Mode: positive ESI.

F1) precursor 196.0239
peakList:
  139.0026: 999
  168.0291: 291  # C7H6NO4+ (CO lost)
  109.0281: 57  # C6H5O2+ (C2HNO3 lost)
  178.0492: 44
  150.0551: 42
Best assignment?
Tentative composition C8H6NO5+. tR 447 s.

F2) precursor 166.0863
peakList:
  120.0807: 999  # C8H10N+ (CH2O2 lost)
  166.0859: 122  # C9H12NO2+ (precursor)
  142.9667: 116
  142.9773: 42
Annotation?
Ion formula C9H12NO2+; adduct and structure open. tR 449 s.

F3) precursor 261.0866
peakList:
  158.0600: 999  # C10H8NO+
  202.0498: 303  # C11H8NO3+ (C2H5NO lost)
  173.0709: 289  # C10H9N2O+ (C3H4O3 lost)
  219.0763: 237  # C11H11N2O3+ (C2H2O lost)
  144.1019: 159
  215.0815: 157  # C12H11N2O2+ (CH2O2 lost)
  146.0600: 150  # C9H8NO+
  175.0867: 148  # C10H11N2O+ (C3H2O3 lost)
  261.0879: 113  # C13H13N2O4+ (precursor)
  201.0659: 106  # C11H9N2O2+ (C2H4O2 lost)
  174.0544: 77  # C10H8NO2+ (C3H5NO2 lost)
  217.0973: 66  # C12H13N2O2+ (CO2 lost)
  191.0811: 64  # C10H11N2O2+ (C3H2O2 lost)
  157.0760: 59  # C10H9N2+
  130.0653: 58  # C9H8N+
  243.0762: 47  # C13H11N2O3+ (H2O lost)
  107.0493: 43  # C7H7O+
Annotation?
Ion formula C13H13N2O4+; adduct and structure open. tR 445 s.

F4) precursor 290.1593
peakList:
  290.1594: 999  # C13H24NO6+ (precursor)
  85.0283: 270  # C4H5O2+
  213.0755: 215  # C10H13O5+ (C3H11NO lost)
  129.0545: 160  # C6H9O3+
  231.0861: 157  # C10H15O6+ (C3H9N lost)
  111.0440: 149  # C6H7O2+
  60.0810: 128  # C3H10N+
  147.0650: 62
  101.0596: 29
  144.1019: 28  # C7H14NO2+
What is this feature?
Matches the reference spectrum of CAR 6:1;O2: C13H23NO6, ion [M+H]+. Class: acylcarnitine. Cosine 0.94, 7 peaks. tR 443 s.

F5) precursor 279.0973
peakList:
  261.0867: 999  # C13H13N2O4+ (H2O lost)
  191.0815: 335  # C10H11N2O2+ (C3H4O3 lost)
  219.0765: 249  # C11H11N2O3+ (C2H4O2 lost)
  107.0491: 216  # C7H7O+
  158.0601: 179  # C10H8NO+
  146.0600: 121  # C9H8NO+
  279.0954: 115  # C13H15N2O5+ (precursor)
  163.0863: 87  # C9H11N2O+
  173.0711: 64  # C10H9N2O+
  85.0397: 61  # C3H5N2O+
  202.0494: 45  # C11H8NO3+ (C2H7NO2 lost)
What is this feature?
Ion C13H15N2O5+, likely [M+H]+ of C13H14N2O5; structure open. tR 445 s.
Candidates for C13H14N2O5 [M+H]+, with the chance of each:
- O=C(O)CC1NC(=O)C(Cc2ccc(O)cc2)NC1=O (in silico): 0.19
- none of these: 0.81

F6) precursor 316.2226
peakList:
  316.2227: 999  # C15H30N3O4+ (precursor)
  100.0756: 322  # C5H10NO+
  203.0484: 186
  200.1280: 81  # C10H18NO3+
  213.0690: 74
  100.0215: 54
  171.1490: 50  # C9H19N2O+
  144.1018: 36  # C7H14NO2+
  260.1965: 30  # C12H26N3O3+ (C3H4O lost)
  217.1546: 21  # C10H21N2O3+ (C5H9NO lost)
  299.1965: 21  # C15H27N2O4+ (NH3 lost)
  298.2115: 14  # C15H28N3O3+ (H2O lost)
Which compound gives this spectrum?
Ion C15H30N3O4+, likely [M+H]+ of C15H29N3O4; structure open. tR 447 s.

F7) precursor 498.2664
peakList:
  498.2671: 999  # C21H36N7O7+ (precursor)
  286.1508: 363  # C11H20N5O4+
  213.1232: 203  # C10H17N2O3+
  401.2139: 66  # C16H29N6O6+ (C5H7NO lost)
  70.0651: 60  # C4H8N+
  112.0868: 56  # C5H10N3+
  258.1570: 47
  324.1551: 34  # C15H22N3O5+
  115.0864: 33  # C5H11N2O+
  204.0873: 31
  186.0762: 20  # C8H12NO4+
  126.0550: 18  # C6H8NO2+
  352.1970: 18  # C16H26N5O4+
  144.0655: 17  # C6H10NO3+
  130.0500: 16  # C5H8NO3+
Identity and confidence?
Ion C21H36N7O7+, likely [M+H]+ of C21H35N7O7; structure open. Likely class: Polypeptides. tR 448 s.

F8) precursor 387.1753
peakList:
  305.1494: 999  # C16H21N2O4+ (CH6O4 lost)
  333.1442: 821  # C17H21N2O5+ (3 H2O lost)
  369.1658: 734  # C17H25N2O7+ (H2O lost)
  323.1596: 626  # C16H23N2O5+ (CH2O2 + H2O lost)
  351.1547: 420  # C17H23N2O6+ (2 H2O lost)
  287.1384: 300  # C16H19N2O3+
  197.0923: 290  # C9H13N2O3+
  242.1180: 212  # C15H16NO2+
  269.1272: 176  # C16H17N2O2+
  341.1704: 166  # C16H25N2O6+ (CH2O2 lost)
  84.0808: 153  # C5H10N+
  315.1346: 152  # C17H19N2O4+ (H8O4 lost)
  197.1286: 143  # C10H17N2O2+
  248.0701: 123
  191.0658: 119  # C6H11N2O5+
  170.0634: 109
  148.1123: 108  # C10H14N+
  254.1142: 100  # C13H18O5+•
  255.0807: 99
  303.1345: 98  # C16H19N2O4+ (CH8O4 lost)
  130.0862: 95  # C6H12NO2+
  277.1537: 93  # C15H21N2O3+
  92.0790: 84
  263.1379: 81  # C14H19N2O3+
  253.0753: 77
  260.1289: 73  # C15H18NO3+
  72.0808: 69  # C4H10N+
  88.0214: 65
  342.1122: 65
  226.1210: 58
  173.0923: 57  # C7H13N2O3+
  125.0058: 55
  134.0968: 54  # C9H12N+
  134.0449: 53  # C4H8NO4+
  127.0873: 53  # C6H11N2O+
  202.0779: 51
Which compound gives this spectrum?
Level 4: C17H26N2O8 | [M+H]+. tR 450 s.

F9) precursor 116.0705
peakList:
  70.0652: 999  # C4H8N+ pyrrolinium (proline/pyrrolidine immonium)
  116.0706: 305  # C5H10NO2+ (precursor)
  74.9376: 110
  92.9481: 69
Best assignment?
[M+H]+ of C5H9NO2: Proline, O=C(O)C1CCCN1. Likely class: Carboxylic acids and derivatives. tR 448 s.
Candidates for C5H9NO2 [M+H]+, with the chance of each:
- Proline, O=C(O)C1CCCN1: 0.97
- none of these: 0.03

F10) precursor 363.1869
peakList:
  86.0964: 999  # C5H12N+
  189.1233: 333  # C8H17N2O3+
  270.1447: 292  # C12H20N3O4+ (C2H7NO3 lost)
  175.0712: 105  # C6H11N2O4+
  147.0762: 81  # C5H11N2O3+
  201.1231: 60  # C9H17N2O3+
  173.1288: 53  # C8H17N2O2+
  157.0613: 51  # C6H9N2O3+
  288.1544: 40  # C12H22N3O5+ (C2H5NO2 lost)
What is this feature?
Ion C14H27N4O7+, likely [M+H]+ of C14H26N4O7; structure open. Likely class: Polypeptides. tR 457 s.
Candidates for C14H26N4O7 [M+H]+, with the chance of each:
- CC(C)CC(NC(=O)C(CO)NC(=O)C(N)CO)C(=O)NCC(=O)O (in silico): 0.17
- none of these: 0.83

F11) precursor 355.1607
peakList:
  116.0705: 999  # C5H10NO2+
  240.0977: 216  # C10H14N3O4+
  129.0658: 208  # C5H9N2O2+
  84.0443: 153  # C4H6NO+
  212.1028: 121  # C9H14N3O3+
  70.0652: 93  # C4H8N+
  227.1025: 63  # C10H15N2O4+
  195.0763: 62  # C9H11N2O3+
Annotation?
Ion C15H23N4O6+, likely [M+H]+ of C15H22N4O6; structure open. Likely class: Polypeptides. tR 446 s.
Candidates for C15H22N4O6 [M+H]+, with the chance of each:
- NC(=O)CCC(NC(=O)C1CCC(=O)N1)C(=O)N1CCCC1C(=O)O (in silico): 0.22
- none of these: 0.78

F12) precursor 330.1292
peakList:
  197.0919: 999  # C9H13N2O3+
  134.0447: 185  # C4H8NO4+
  127.0864: 165  # C6H11N2O+
  155.0814: 111  # C7H11N2O2+
  88.0393: 76  # C3H6NO2+
  85.0283: 43  # C4H5O2+
  123.0439: 41  # C7H7O2+
What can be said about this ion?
Ion C13H20N3O7+, likely [M+H]+ of C13H19N3O7; structure open. Likely class: Carboxylic acids and derivatives. tR 445 s.
Candidates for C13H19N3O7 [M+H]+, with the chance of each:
- CC(C)C1N=C(O)C(CC(=O)NC(CC(=O)O)C(=O)O)N=C1O (in silico): 0.10
- none of these: 0.90

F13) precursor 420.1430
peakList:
  231.0974: 999  # C9H15N2O5+
  190.0532: 898  # C7H12NO3S+
  116.0706: 492  # C5H10NO2+
  98.0600: 412  # C5H8NO+
  213.0868: 242  # C9H13N2O4+
  196.0606: 165  # C9H10NO4+
  56.0497: 128  # C3H6N+
  305.0794: 110  # C11H17N2O6S+
  162.0583: 84  # C6H12NO2S+
  241.0817: 84  # C10H13N2O5+
  171.0763: 80  # C7H11N2O3+
  70.0652: 63  # C4H8N+
  214.0708: 40  # C9H12NO5+
What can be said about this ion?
Ion C16H26N3O8S+, likely [M+H]+ of C16H25N3O8S; structure open. Likely class: Polypeptides. tR 446 s.
Candidates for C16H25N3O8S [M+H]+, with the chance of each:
- CC(=O)NC(CCS(C)=O)C(=O)NC(CC(=O)O)C(=O)N1CCCC1C(=O)O (in silico): 0.19
- none of these: 0.81

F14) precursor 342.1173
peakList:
  324.1075: 999  # C15H18NO7+ (H2O lost)
  306.0969: 814  # C15H16NO6+ (2 H2O lost)
  278.1021: 483  # C14H16NO5+ (CH2O2 + H2O lost)
  296.1126: 280  # C14H18NO6+ (CH2O2 lost)
  342.1180: 176  # C15H20NO8+ (precursor)
  120.0807: 165  # C8H10N+
  260.0912: 107  # C14H14NO4+ (CH6O4 lost)
  166.0861: 82  # C9H12NO2+
  144.0809: 57  # C10H10N+
  130.0650: 50  # C9H8N+
Annotation?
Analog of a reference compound (O=CC(NC(Cc1ccccc1)C(=O)O)C(O)C(O)C(O)CO); mass difference +13.9793, +O -H2. 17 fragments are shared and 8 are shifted. So [M+H]+ of C15H19NO8. Likely change: CH2 oxidized to a carbonyl. Treat the relationship as a lead only. tR 452 s.

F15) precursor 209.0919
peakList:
  70.0652: 999  # C4H8N+
  209.0920: 777  # C10H13N2O3+ (precursor)
  181.0971: 730  # C9H13N2O2+ (CO lost)
  84.0444: 237  # C4H6NO+
Which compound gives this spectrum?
Ion formula C10H13N2O3+; adduct and structure open. Likely class: Carboxylic acids and derivatives. tR 453 s.
Candidates, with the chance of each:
- 1,7-diazatricyclo[7.3.0.03,7]dodecane-2,6,8-trione, O=C1C2CCC(=O)N2C(=O)C2CCCN12 as [M+H]+: 0.21
- Cyclo(Pro-Glu), O=C(O)CCC1NC(=O)C2CCCN2C1=O as [M+H-H2O]+: 0.10
- PyroGlu-Pro, O=C1CCC(C(=O)N2CCCC2C(=O)O)N1 as [M+H-H2O]+: 0.06
- none of these: 0.63

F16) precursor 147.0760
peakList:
  130.0499: 999  # C5H8NO3+ (NH3 lost)
  84.0444: 919  # C4H6NO+ (CH5NO2 lost)
  124.0150: 363
  128.9507: 110
  147.0772: 95  # C5H11N2O3+ (precursor)
  142.0257: 78
  123.9644: 76
  101.0708: 63  # C4H9N2O+ (CH2O2 lost)
Which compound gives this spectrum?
Level 2: Glutamine | C5H10N2O3 | [M+H]+ | NC(=O)CCC(N)C(=O)O. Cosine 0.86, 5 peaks. tR 453 s.

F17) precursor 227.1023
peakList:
  116.0705: 999  # C5H10NO2+
  209.0919: 736  # C10H13N2O3+ (H2O lost)
  227.1024: 542  # C10H15N2O4+ (precursor)
  70.0652: 451  # C4H8N+ pyrrolinium (proline/pyrrolidine immonium)
  84.0444: 424  # C4H6NO+ (*C1CCC(=O)N1)
  181.0971: 394  # C9H13N2O2+ (CH2O2 lost)
What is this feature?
Neutral formula C10H14N2O4 ([M+H]+); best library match PyroGlu-Pro, SMILES O=C1CCC(C(=O)N2CCCC2C(=O)O)N1. Belongs to Carboxylic acids and derivatives. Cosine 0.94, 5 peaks. tR 453 s.

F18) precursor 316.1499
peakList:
  100.0756: 999  # C5H10NO+
  106.0498: 682  # C3H8NO3+
  183.1128: 564  # C9H15N2O2+
  200.1281: 243  # C10H18NO3+
  171.1492: 161  # C9H19N2O+
  60.0446: 131  # C2H6NO+
  144.1018: 117  # C7H14NO2+
  72.0808: 100  # C4H10N+
  203.0485: 92
  260.1964: 86
  211.1079: 78  # C10H15N2O3+
  299.1967: 71
  298.1395: 62  # C13H20N3O5+ (H2O lost)
  217.1548: 58  # C10H21N2O3+ (C3HNO3 lost)
  88.0393: 45  # C3H6NO2+
  84.0442: 40  # C4H6NO+
Identity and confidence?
Tentative composition C13H22N3O6+. tR 450 s.

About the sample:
Species: Homo sapiens
Preparation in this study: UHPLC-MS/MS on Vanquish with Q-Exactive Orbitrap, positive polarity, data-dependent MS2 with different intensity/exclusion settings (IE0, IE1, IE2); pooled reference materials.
Material: meconium
Method: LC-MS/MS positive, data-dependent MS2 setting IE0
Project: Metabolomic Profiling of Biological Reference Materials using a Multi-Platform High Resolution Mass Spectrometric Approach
Tags: Metabolomics, Biofluid
